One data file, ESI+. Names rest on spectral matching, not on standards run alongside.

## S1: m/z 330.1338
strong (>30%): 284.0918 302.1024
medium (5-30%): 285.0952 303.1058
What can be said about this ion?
C18H20NO5+; most likely C18H19NO5 as [M+H]+. No structure assigned. (p = 0.98). It comes off at 215 s.
Peaks:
302.1024: C16H16NO5+ loss of C2H4
284.0918: C16H14NO4+ loss of C2H6O

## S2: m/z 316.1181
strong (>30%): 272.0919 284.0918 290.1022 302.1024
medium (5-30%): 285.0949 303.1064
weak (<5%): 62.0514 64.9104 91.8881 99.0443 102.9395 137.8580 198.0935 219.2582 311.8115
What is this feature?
C17H18NO5+; most likely C17H17NO5 as [M+H]+. No structure assigned. (p = 0.89). It comes off at 225 s.
Peaks:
302.1024: C16H16NO5+ loss of CH2
290.1022: C15H16NO5+ loss of C2H2
284.0918: C16H14NO4+ loss of CH4O
272.0919: C15H14NO4+ loss of C2H4O

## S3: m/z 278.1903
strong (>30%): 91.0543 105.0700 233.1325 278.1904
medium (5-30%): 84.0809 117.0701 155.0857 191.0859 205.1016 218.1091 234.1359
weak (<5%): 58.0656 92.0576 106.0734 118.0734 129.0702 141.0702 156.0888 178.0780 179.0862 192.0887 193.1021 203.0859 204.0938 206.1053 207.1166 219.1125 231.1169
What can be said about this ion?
Amitriptyline, C20H23N, [M+H]+, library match (level 2). SMILES CN(C)CCC=C1c2ccccc2CCc2ccccc21. Belongs to Dibenzocycloheptenes. It comes off at 228 s.
Peaks:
278.1904: precursor
233.1325: C18H17+ loss of C2H7N
218.1091: C17H14+•
207.1166: C16H15+ loss of C4H9N
205.1016: C16H13+ loss of C4H11N
193.1021: C15H13+ loss of C5H11N
191.0859: C15H11+ loss of C5H13N
179.0862: C14H11+ loss of C6H13N
155.0857: C12H11+
141.0702: C11H9+
129.0702: C10H9+
117.0701: C9H9+
105.0700: C8H9+
91.0543: C7H7+ benzyl/tropylium
84.0809: C5H10N+
58.0656: C3H8N+ dimethyliminium

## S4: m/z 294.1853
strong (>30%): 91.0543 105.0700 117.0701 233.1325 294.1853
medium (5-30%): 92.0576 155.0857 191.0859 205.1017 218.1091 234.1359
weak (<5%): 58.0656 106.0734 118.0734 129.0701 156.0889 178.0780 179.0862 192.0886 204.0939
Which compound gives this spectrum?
Composition C20H24NO+; not identified further. Likely class: Dibenzocycloheptenes. (p = 1.00). It comes off at 233 s.
Peaks:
294.1853: precursor
233.1325: C18H17+ loss of C2H7NO
218.1091: C17H14+•
205.1017: C16H13+ loss of C4H11NO
191.0859: C15H11+
155.0857: C12H11+
117.0701: C9H9+
105.0700: C8H9+
91.0543: C7H7+

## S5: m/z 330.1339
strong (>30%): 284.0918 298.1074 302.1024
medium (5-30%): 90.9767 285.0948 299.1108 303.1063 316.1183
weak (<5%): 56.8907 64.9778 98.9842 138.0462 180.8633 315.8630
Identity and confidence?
C18H20NO5+; most likely C18H19NO5 as [M+H]+. No structure assigned. (p = 0.94). It comes off at 236 s.
Peaks:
316.1183: C17H18NO5+ loss of CH2
302.1024: C16H16NO5+ loss of C2H4
298.1074: C17H16NO4+ loss of CH4O
284.0918: C16H14NO4+ loss of C2H6O

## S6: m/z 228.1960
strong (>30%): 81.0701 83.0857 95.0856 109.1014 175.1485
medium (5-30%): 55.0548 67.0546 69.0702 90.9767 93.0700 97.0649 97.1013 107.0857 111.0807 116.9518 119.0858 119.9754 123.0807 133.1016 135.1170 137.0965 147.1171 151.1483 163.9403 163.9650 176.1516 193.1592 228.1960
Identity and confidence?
Composition C13H26NO2+; not identified further. Likely class: Fatty Acyls. (p = 1.00). It comes off at 240 s.
Peaks:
228.1960: precursor
193.1592: C13H21O+ loss of H2O + NH3
175.1485: C13H19+ loss of 2 H2O + NH3
151.1483: C11H19+ loss of C2H7NO2
147.1171: C11H15+ loss of C2H11NO2
135.1170: C10H15+ loss of C3H11NO2
133.1016: C10H13+ loss of C3H13NO2
123.0807: C8H11O+
119.0858: C9H11+
111.0807: C7H11O+
109.1014: C8H13+
107.0857: C8H11+
97.1013: C7H13+
97.0649: C6H9O+
95.0856: C7H11+
93.0700: C7H9+
83.0857: C6H11+
81.0701: C6H9+
69.0702: C5H9+
67.0546: C5H7+
55.0548: C4H7+

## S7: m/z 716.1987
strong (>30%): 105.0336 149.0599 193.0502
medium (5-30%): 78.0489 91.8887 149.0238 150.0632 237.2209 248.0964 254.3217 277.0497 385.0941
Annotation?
No confident match or formula. It comes off at 243 s.

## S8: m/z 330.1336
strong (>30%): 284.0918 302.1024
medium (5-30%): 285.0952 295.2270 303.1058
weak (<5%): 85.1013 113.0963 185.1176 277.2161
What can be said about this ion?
C18H20NO5+; most likely C18H19NO5 as [M+H]+. No structure assigned. (p = 0.96). It comes off at 247 s.
Peaks:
302.1024: C16H16NO5+ loss of C2H4
284.0918: C16H14NO4+ loss of C2H6O

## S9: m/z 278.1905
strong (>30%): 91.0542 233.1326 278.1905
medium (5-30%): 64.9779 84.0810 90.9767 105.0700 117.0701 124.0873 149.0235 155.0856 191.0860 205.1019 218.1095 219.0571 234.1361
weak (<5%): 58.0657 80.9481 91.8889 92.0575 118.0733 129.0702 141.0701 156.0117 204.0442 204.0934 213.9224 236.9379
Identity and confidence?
Composition C20H24N+; not identified further. Likely class: Dibenzocycloheptenes. (p = 1.00). It comes off at 249 s.
Peaks:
278.1905: precursor
233.1326: C18H17+ loss of C2H7N
218.1095: C17H14+•
205.1019: C16H13+ loss of C4H11N
191.0860: C15H11+ loss of C5H13N
155.0856: C12H11+
141.0701: C11H9+
129.0702: C10H9+
117.0701: C9H9+
105.0700: C8H9+
91.0542: C7H7+
84.0810: C5H10N+
58.0657: C3H8N+

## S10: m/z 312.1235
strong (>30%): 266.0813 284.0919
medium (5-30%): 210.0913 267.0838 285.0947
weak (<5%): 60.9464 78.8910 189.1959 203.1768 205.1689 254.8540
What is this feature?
C18H18NO4+; most likely C18H17NO4 as [M+H]+. No structure assigned. (p = 0.96). It comes off at 249 s.
Peaks:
284.0919: C16H14NO4+ loss of C2H4
266.0813: C16H12NO3+ loss of C2H6O
210.0913: C14H12NO+

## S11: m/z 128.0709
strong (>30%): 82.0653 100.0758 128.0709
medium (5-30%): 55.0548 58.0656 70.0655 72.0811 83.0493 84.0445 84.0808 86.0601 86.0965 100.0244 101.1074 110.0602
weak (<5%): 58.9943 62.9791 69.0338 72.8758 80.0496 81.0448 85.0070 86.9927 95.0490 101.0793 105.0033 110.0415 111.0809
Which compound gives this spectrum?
Composition C6H10NO2+; not identified further. (p = 1.00). It comes off at 257 s.
Peaks:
128.0709: precursor
110.0602: C6H8NO+ loss of H2O
100.0758: C5H10NO+ loss of CO
86.0601: C4H8NO+ loss of C2H2O
84.0808: C5H10N+ loss of CO2
84.0445: C4H6NO+ loss of C2H4O
83.0493: C5H7O+ loss of CH3NO
82.0653: C5H8N+ loss of CH2O2
72.0811: C4H10N+ loss of C2O2
70.0655: C4H8N+ loss of C2H2O2
69.0338: C4H5O+ loss of C2H5NO
58.0656: C3H8N+ loss of C3H2O2
55.0548: C4H7+ loss of C2H3NO2
Ranked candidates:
Allysine, NC(CCCC=O)C(=O)O as [M+H-H2O]+, p=11%
4-amino-5-oxohexanoic acid, CC(=O)C(N)CCC(=O)O as [M+H-H2O]+, p=4%
8-oxa-3-azabicyclo[3.2.1]octan-2-one, O=C1NCC2CCC1O2 as [M+H]+, p=4%
5-oxo-leucine, CC(C=O)CC(N)C(=O)O as [M+H-H2O]+, p=4%
none of these, p=77%

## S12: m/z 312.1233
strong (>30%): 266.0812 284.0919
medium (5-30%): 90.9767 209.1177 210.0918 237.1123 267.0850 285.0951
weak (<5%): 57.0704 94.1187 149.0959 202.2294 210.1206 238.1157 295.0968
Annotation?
Composition C18H18NO4+; not identified further. (p = 0.98). It comes off at 272 s.
Peaks:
284.0919: C16H14NO4+ loss of C2H4
266.0812: C16H12NO3+ loss of C2H6O
210.0918: C14H12NO+

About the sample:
Instrument: Q Exactive
Study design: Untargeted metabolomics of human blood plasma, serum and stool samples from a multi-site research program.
Run type: standard
Title: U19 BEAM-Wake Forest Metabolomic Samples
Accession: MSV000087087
